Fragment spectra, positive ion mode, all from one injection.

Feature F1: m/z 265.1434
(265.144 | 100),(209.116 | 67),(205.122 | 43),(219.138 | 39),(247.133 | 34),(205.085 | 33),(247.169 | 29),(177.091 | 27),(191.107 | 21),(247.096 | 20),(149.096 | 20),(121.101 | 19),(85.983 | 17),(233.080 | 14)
Peaks explained: 247.133 C15H19O3+, 219.138 C14H19O2+, 209.116 C12H17O3+, 205.122 C13H17O2+. Ion C15H21O4+, likely [M+H]+ of C15H20O4; structure open. Estimated probability 0.91. tR 15.3 min.

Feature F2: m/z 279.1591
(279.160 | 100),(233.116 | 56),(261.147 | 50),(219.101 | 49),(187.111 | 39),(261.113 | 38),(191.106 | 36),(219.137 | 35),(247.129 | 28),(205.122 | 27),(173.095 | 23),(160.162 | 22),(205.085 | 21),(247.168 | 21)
Peaks explained: 261.147 C16H21O3+, 233.116 C14H17O3+, 219.101 C13H15O3+. Ion C16H23O4+, likely [M+H]+ of C16H22O4; structure open. Estimated probability 0.75. tR 15.4 min.

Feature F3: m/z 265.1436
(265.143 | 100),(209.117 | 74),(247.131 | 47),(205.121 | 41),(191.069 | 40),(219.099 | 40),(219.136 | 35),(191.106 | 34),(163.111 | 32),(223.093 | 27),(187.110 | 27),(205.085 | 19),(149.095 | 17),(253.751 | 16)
Fragment formulas: 209.117 C12H17O3+, 205.121 C13H17O2+. Ion formula C15H21O4+; adduct and structure open. Estimated probability 0.99. tR 15.4 min.

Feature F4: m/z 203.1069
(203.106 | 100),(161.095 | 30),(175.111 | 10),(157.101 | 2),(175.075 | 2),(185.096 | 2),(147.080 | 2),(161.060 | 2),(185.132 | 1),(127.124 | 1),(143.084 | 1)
Peaks explained: 175.111 C12H15O+, 161.095 C11H13O+. Ion formula C13H15O2+; adduct and structure open. Estimated probability 1.00. tR 15.5 min.

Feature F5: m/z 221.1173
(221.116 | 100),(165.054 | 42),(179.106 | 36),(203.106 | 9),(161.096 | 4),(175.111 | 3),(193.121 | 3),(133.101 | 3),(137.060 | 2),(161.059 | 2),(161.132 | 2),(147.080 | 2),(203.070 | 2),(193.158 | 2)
Peaks explained: 203.106 C13H15O2+, 193.121 C12H17O2+, 179.106 C11H15O2+, 175.111 C12H15O+, 165.054 C9H9O3+, 161.096 C11H13O+. Ion formula C13H17O3+; adduct and structure open. Estimated probability 1.00. tR 15.5 min.

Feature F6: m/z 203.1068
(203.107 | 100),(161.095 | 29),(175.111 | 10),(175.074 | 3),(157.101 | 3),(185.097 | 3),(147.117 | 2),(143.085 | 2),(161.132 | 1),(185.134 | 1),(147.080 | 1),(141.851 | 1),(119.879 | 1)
Main product ions: 175.111 C12H15O+, 175.074 C11H11O2+, 161.095 C11H13O+, 157.101 C12H13+, 147.117 C11H15+, 143.085 C11H11+. Ion formula C13H15O2+; adduct and structure open. Estimated probability 1.00. tR 15.5 min.

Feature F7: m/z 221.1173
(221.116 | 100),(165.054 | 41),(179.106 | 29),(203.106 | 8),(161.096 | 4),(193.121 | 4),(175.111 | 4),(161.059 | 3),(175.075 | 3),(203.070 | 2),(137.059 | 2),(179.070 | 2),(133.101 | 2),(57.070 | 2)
Peaks explained: 203.106 C13H15O2+, 179.106 C11H15O2+, 165.054 C9H9O3+. Ion formula C13H17O3+; adduct and structure open. Estimated probability 1.00. tR 15.5 min.

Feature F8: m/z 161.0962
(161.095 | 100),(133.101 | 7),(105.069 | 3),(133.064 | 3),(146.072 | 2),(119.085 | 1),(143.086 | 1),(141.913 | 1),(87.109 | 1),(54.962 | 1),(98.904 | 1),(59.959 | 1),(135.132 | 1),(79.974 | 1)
Assigned ions: 133.101 C10H13+, 133.064 C9H9O+, 119.085 C9H11+, 105.069 C8H9+. Ion formula C11H13O+; adduct and structure open. Estimated probability 1.00. tR 15.6 min.

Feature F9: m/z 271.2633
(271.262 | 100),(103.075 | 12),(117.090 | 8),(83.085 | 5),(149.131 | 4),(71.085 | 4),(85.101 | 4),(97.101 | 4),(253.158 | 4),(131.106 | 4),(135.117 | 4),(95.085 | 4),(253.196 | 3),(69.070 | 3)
Assigned ions: 117.090 C6H13O2+, 103.075 C5H11O2+, 83.085 C6H11+. Ion C17H35O2+, likely [M+H]+ of C17H34O2; structure open. Likely class: Fatty Acyls. Estimated probability 0.94. tR 15.6 min.
Ranked candidates for C17H34O2 [M+H]+: Methyl hexadecanoate, CCCCCCCCCCCCCCCC(=O)OC, p=13% | not listed, p=87%

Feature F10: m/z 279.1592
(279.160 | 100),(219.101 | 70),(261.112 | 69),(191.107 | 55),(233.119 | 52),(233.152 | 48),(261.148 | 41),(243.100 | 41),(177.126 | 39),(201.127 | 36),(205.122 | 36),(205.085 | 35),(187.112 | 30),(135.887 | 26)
Fragment formulas: 261.148 C16H21O3+, 233.152 C15H21O2+, 219.101 C13H15O3+, 191.107 C12H15O2+. Ion formula C16H23O4+; adduct and structure open. Estimated probability 0.99. tR 15.6 min.
Ranked candidates for C16H22O4 [M+H]+: 3-(2-adamantylidene)-4-ethoxy-4-oxobutanoic acid, CCOC(=O)C(CC(=O)O)=C1C2CC3CC(C2)CC1C3, p=12% | C=C(C)C1CC=C(C=C(CC(=O)O)C(=O)OCC)CC1, p=4% | not listed, p=84%

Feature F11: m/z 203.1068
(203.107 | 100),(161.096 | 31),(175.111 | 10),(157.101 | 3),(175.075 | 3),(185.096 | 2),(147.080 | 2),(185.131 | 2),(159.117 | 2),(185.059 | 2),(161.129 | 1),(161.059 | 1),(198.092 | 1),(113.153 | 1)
Fragment formulas: 175.111 C12H15O+, 161.096 C11H13O+, 157.101 C12H13+. Ion formula C13H15O2+; adduct and structure open. Estimated probability 1.00. tR 15.7 min.

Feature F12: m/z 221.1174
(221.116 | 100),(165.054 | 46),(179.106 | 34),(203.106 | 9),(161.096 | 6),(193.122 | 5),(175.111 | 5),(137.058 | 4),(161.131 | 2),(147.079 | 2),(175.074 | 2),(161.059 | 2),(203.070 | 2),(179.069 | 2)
Assigned ions: 203.106 C13H15O2+, 179.106 C11H15O2+, 165.054 C9H9O3+. Ion formula C13H17O3+; adduct and structure open. Estimated probability 1.00. tR 15.7 min.

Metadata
Source given for the study: environmental samples
MS platform: LTQ Orbitrap Elite
Study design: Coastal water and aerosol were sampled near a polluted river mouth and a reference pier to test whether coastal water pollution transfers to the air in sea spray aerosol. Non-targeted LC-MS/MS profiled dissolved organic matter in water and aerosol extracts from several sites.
This injection: latitude and longitude as deposited: 32.54 N, 117.13 W; material: seawater or river water; extract: PPL solid-phase extraction; site: Border Field; method: LC-MS/MS positive mode, LTQ Orbitrap Elite; setting: surf zone
Title: IB2020 Ocean-Air transport Non-targted MS/MS pos mode (partial)
